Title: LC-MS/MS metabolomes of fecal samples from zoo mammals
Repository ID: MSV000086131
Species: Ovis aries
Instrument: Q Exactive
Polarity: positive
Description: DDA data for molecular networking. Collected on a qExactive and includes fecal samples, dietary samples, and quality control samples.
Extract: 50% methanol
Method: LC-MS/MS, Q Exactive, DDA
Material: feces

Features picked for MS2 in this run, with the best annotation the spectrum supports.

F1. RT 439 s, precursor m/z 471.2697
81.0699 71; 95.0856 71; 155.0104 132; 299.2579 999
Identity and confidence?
Lipid LPG 15:0 (C21H43O9P, [M+H]+); chains and positions are not fixed. (p = 0.94).
Peaks: 81.0699 C6H9+; 95.0856 C7H11+; 155.0104 C3H8O5P+; 299.2579 C18H35O3+ loss of C3H9O6P

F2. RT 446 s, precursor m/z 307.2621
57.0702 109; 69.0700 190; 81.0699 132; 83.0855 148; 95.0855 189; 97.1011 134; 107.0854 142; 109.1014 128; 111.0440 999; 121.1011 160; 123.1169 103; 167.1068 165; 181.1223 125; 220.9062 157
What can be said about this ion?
Composition C20H35O2+; not identified further. (p = 1.00).
Peaks: 57.0702 C4H9+; 69.0700 C5H9+; 81.0699 C6H9+; 83.0855 C6H11+; 95.0855 C7H11+; 97.1011 C7H13+; 107.0854 C8H11+; 109.1014 C8H13+ loss of C12H22O2; 111.0440 C6H7O2+ loss of C14H28; 121.1011 C9H13+ loss of C11H22O2; 123.1169 C9H15+ loss of C11H20O2; 167.1068 C10H15O2+ loss of C10H20; 181.1223 C11H17O2+ loss of C9H18

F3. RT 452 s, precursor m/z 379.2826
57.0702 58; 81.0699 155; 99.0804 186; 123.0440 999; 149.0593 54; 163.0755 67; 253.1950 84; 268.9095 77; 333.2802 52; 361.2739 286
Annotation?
Composition C23H39O4+; not identified further. (p = 1.00).
Peaks: 57.0702 C4H9+; 81.0699 C6H9+; 99.0804 C6H11O+; 123.0440 C7H7O2+; 149.0593 C9H9O2+; 163.0755 C10H11O2+; 361.2739 C23H37O3+ loss of H2O

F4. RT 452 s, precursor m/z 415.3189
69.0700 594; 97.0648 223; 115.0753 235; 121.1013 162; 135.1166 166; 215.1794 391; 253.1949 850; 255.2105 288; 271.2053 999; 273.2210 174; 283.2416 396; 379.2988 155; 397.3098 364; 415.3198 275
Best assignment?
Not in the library, but it fragments like 24-oxocholesterol (LMST01010133) (CC(C)C(=O)CCC(C)C1CCC2C3CC=C4CC(O)CCC4(C)C3CCC12C) offset by +13.9793 = +O -H2. 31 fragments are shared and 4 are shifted. Likely C27H42O3, observed as [M+H]+. The formula is firmer than the structure.
Peaks: 69.0700 C5H9+; 121.1013 C9H13+; 135.1166 C10H15+; 215.1794 C16H23+; 253.1949 C19H25+ loss of C8H18O3; 255.2105 C19H27+ loss of C8H16O3; 271.2053 C19H27O+ loss of C8H16O2; 273.2210 C19H29O+ loss of C8H14O2; 283.2416 C21H31+ loss of C6H12O3; 379.2988 C27H39O+ loss of 2 H2O; 397.3098 C27H41O2+ loss of H2O; 415.3198 precursor

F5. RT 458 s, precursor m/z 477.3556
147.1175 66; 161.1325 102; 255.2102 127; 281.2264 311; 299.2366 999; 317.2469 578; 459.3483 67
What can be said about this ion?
Composition C29H49O5+; not identified further. (p = 0.98).
Peaks: 147.1175 C11H15+; 161.1325 C12H17+; 255.2102 C19H27+; 299.2366 C21H31O+ loss of C8H18O4; 317.2469 C21H33O2+ loss of C8H16O3; 459.3483 C29H47O4+ loss of H2O

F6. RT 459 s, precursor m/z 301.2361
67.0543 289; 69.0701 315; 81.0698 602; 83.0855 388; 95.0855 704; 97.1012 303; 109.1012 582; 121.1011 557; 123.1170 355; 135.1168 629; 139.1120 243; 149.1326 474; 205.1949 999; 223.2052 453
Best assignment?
Ion C17H33O4+, likely [M+H]+ of C17H32O4; structure open. (p = 0.93).
Peaks: 67.0543 C5H7+; 69.0701 C5H9+; 81.0698 C6H9+; 83.0855 C6H11+; 95.0855 C7H11+; 97.1012 C7H13+; 109.1012 C8H13+ loss of C9H20O4; 121.1011 C9H13+ loss of C8H20O4; 123.1170 C9H15+ loss of C8H18O4; 135.1168 C10H15+ loss of C7H18O4; 139.1120 C9H15O+ loss of C8H18O3; 149.1326 C11H17+ loss of C6H16O4; 205.1949 C15H25+ loss of C2H8O4; 223.2052 C15H27O+ loss of C2H6O3

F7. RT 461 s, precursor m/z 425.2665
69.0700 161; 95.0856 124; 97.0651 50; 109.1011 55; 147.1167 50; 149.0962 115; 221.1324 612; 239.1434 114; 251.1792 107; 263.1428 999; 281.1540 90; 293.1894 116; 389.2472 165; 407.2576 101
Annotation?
Composition C27H37O4+; not identified further. (p = 0.99).
Peaks: 69.0700 C5H9+; 95.0856 C7H11+; 97.0651 C6H9O+; 109.1011 C8H13+; 147.1167 C11H15+; 149.0962 C10H13O+; 221.1324 C17H17+; 239.1434 C17H19O+ loss of C10H18O3; 251.1792 C19H23+ loss of C8H14O4; 263.1428 C19H19O+ loss of C8H18O3; 281.1540 C19H21O2+ loss of C8H16O2; 293.1894 C21H25O+ loss of C6H12O3; 389.2472 C27H33O2+ loss of 2 H2O; 407.2576 C27H35O3+ loss of H2O

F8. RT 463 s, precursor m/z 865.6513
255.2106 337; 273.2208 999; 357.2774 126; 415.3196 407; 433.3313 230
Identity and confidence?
Composition C54H89O8+; not identified further. (p = 0.91).
Peaks: 255.2106 C19H27+; 273.2208 C19H29O+; 357.2774 C24H37O2+; 415.3196 C27H43O3+; 433.3313 C27H45O4+

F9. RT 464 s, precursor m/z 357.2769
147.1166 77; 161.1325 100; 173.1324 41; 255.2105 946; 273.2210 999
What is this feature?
Composition C24H37O2+; not identified further. (p = 0.99).
Peaks: 147.1166 C11H15+; 161.1325 C12H17+ loss of C12H20O2; 173.1324 C13H17+ loss of C11H20O2; 255.2105 C19H27+ loss of C5H10O2; 273.2210 C19H29O+ loss of C5H8O

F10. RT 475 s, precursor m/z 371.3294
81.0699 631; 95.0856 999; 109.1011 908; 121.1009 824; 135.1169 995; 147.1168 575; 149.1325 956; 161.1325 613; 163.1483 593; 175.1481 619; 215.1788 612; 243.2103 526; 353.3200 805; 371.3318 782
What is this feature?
Composition C26H43O+; not identified further. (p = 0.99).
Peaks: 81.0699 C6H9+; 95.0856 C7H11+; 109.1011 C8H13+; 121.1009 C9H13+; 135.1169 C10H15+; 147.1168 C11H15+; 149.1325 C11H17+; 161.1325 C12H17+; 163.1483 C12H19+; 175.1481 C13H19+ loss of C13H24O; 215.1788 C16H23+ loss of C10H20O; 243.2103 C18H27+ loss of C8H16O; 353.3200 C26H41+ loss of H2O; 371.3318 precursor

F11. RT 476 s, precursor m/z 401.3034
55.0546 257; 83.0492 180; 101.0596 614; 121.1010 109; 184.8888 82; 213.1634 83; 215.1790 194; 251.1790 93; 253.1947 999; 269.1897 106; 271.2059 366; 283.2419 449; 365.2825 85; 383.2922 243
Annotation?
Composition C26H41O3+; not identified further. Class: Steroids and steroid derivatives. (p = 1.00).
Peaks: 55.0546 C4H7+; 83.0492 C5H7O+; 101.0596 C5H9O2+; 121.1010 C9H13+; 213.1634 C16H21+ loss of C10H20O3; 215.1790 C16H23+ loss of C10H18O3; 253.1947 C19H25+ loss of C7H16O3; 269.1897 C19H25O+ loss of C7H16O2; 271.2059 C19H27O+ loss of C7H14O2; 283.2419 C21H31+ loss of C5H10O3; 365.2825 C26H37O+ loss of 2 H2O

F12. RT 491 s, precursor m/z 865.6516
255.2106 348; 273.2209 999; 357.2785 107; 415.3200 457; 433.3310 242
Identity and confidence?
Composition C54H89O8+; not identified further. (p = 0.91).
Peaks: 255.2106 C19H27+; 273.2209 C19H29O+; 357.2785 C24H37O2+; 415.3200 C27H43O3+; 433.3310 C27H45O4+

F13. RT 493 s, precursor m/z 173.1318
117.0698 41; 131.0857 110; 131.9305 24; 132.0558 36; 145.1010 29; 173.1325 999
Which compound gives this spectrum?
Composition C13H17+; not identified further. (p = 1.00).
Peaks: 117.0698 C9H9+ loss of C4H8; 131.0857 C10H11+ loss of C3H6; 145.1010 C11H13+ loss of C2H4; 173.1325 precursor

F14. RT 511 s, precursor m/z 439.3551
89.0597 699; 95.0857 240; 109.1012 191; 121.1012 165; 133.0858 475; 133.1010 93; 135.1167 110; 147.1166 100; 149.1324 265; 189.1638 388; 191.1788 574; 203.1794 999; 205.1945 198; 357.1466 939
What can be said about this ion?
Composition C30H47O2+; not identified further. (p = 1.00).
Peaks: 95.0857 C7H11+; 109.1012 C8H13+; 121.1012 C9H13+; 133.1010 C10H13+; 135.1167 C10H15+; 147.1166 C11H15+; 149.1324 C11H17+; 189.1638 C14H21+; 191.1788 C14H23+; 203.1794 C15H23+; 205.1945 C15H25+
Possible structures (probability): Oleanolic acid, CC1(C)CCC2(C(=O)O)CCC3(C)C(=CCC4C5(C)CCC(O)C(C)(C)C5CCC43C)C2C1 as [M+H-H2O]+, p=0.17; CC(C)C1=C2CCC3(C)C(CCC4C5C6OC(=O)C5(CCC6(C)C)CCC43C)C2(C)CC1 as [M+H]+, p=0.06; Ursolic acid (Malol), CC1CC(C(=O)O)C2CCC3(C)C(=CCC4C5(C)CCC(O)C(C)(C)C5CCC43C)C2C1C as [M+H-H2O]+, p=0.05; CC1(C)CCC2(C(=O)O)CCC3(C)C(=CCC4C5(C)CC=CC(C)(C)C5CCC43C)C2C1 as [M+H]+, p=0.04; Dulcioic acid, CC1C(C(=O)O)CCC2(C)CCC3(C)C(=CCC4C5(C)CCC(O)C(C)(C)C5CCC43C)C12 as [M+H-H2O]+, p=0.04; none of these, p=0.64
